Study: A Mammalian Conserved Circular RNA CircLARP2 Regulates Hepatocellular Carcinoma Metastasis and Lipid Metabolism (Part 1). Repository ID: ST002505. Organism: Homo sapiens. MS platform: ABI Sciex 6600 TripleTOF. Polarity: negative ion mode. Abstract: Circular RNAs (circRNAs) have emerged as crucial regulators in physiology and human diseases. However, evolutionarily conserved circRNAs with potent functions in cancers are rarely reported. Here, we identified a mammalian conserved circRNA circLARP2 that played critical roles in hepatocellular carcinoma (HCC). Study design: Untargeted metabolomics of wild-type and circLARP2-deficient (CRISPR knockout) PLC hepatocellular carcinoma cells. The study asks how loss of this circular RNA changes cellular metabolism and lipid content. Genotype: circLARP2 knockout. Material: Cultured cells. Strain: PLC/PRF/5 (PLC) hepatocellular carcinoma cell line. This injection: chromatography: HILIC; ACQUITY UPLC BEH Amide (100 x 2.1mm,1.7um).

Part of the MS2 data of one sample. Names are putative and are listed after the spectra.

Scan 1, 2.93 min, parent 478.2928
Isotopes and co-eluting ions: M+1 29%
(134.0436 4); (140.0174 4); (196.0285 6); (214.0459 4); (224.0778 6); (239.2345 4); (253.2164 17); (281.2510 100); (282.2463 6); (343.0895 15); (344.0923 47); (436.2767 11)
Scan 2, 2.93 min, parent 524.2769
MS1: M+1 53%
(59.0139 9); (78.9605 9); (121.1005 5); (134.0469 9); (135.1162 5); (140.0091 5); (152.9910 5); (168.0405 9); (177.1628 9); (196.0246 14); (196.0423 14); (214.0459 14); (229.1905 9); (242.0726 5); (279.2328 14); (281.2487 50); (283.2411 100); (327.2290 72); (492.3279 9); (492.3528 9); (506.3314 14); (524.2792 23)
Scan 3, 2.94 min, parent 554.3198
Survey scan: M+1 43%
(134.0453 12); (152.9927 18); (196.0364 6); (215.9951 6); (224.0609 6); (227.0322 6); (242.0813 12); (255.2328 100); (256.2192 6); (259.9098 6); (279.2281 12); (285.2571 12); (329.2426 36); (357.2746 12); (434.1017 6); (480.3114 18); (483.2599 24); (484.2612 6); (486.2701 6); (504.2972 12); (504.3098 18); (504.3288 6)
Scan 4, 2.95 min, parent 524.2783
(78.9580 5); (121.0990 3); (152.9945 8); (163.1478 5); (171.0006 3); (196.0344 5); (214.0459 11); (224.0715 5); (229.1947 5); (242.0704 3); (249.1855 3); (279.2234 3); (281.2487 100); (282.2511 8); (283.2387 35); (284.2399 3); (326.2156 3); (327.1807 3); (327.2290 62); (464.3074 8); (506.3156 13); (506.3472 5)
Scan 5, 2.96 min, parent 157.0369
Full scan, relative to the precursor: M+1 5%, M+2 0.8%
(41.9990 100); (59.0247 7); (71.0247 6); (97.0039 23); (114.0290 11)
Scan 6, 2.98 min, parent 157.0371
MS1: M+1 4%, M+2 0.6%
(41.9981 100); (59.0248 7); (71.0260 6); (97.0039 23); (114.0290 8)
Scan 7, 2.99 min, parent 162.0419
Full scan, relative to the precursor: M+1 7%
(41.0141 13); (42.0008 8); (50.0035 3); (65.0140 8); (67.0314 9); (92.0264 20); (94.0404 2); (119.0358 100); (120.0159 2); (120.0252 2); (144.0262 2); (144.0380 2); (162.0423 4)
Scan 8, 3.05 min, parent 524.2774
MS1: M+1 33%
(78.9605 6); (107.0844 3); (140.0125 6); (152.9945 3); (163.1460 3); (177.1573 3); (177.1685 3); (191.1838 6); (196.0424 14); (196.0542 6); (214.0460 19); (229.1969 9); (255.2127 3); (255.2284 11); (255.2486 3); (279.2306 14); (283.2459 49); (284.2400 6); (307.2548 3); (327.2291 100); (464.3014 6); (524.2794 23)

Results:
1 (478.2928): Lipid: LPE 18:1 (C23H46NO7P, [M-H]-).
Assigned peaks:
253.2164 = C16H29O2-
2 (524.2769): lysophosphatidylethanolamine; LPE 22:6; C27H44NO7P; [M-H]-. Double-bond position and branching are not determined.
Assigned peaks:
59.0139 = C2H3O2-
134.0469 = C4H8NO4-
279.2328 = C18H31O2-
281.2487 = C18H33O2-
283.2411 = C21H31-
327.2290 = C15H36O5P-
524.2792 = C27H43NO7P- (precursor)
3 (554.3198): Not annotated.
4 (524.2783): Fragments are those of a lysophosphatidylethanolamine. Mass fits LPE 22:6, C27H44NO7P, as [M-H]-. Double-bond position and branching are not determined.
Assigned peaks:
78.9580 = O3P-
152.9945 = C3H6O5P-
163.1478 = C12H19-
224.0715 = C14H10NO2-
229.1947 = C17H25-
281.2487 = C18H33O2-
327.2290 = C15H36O5P-
5 (157.0369): C4H6N4O3, seen as [M-H]-. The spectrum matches Allantoin, NC(=O)NC1NC(=O)NC1=O (MSI level 2). (Azoles).
Assigned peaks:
41.9990 = CNO- cyanate
71.0247 = C2H3N2O-
97.0039 = C3HN2O2-
6 (157.0371): Allantoin, C4H6N4O3, [M-H]-, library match (level 2). SMILES NC(=O)NC1NC(=O)NC1=O. (Azoles).
Assigned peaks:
41.9981 = CNO- cyanate
71.0260 = C2H3N2O-
97.0039 = C3HN2O2-
7 (162.0419): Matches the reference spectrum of Pterin. Formula C6H5N5O, ion [M-H]-, structure N=c1nc(O)c2nccnc2[nH]1. No standard was run, so an isomer is possible. (Organoheterocyclic compounds > Pteridines and derivatives).
Assigned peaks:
50.0035 = C3N-
65.0140 = C3HN2-
67.0314 = C3H3N2-
94.0404 = C4H4N3-
119.0358 = C5H3N4-
162.0423 = C6H4N5O- (precursor)
8 (524.2774): Lipid: LPE 22:6 (C27H44NO7P, [M-H]-). Double-bond position and branching are not determined.
Assigned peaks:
140.0125 = C2H7NO4P-
229.1969 = C17H25-
279.2306 = C18H31O2-
284.2400 = C20H30N-
327.2291 = C15H36O5P-
524.2794 = C27H43NO7P- (precursor)
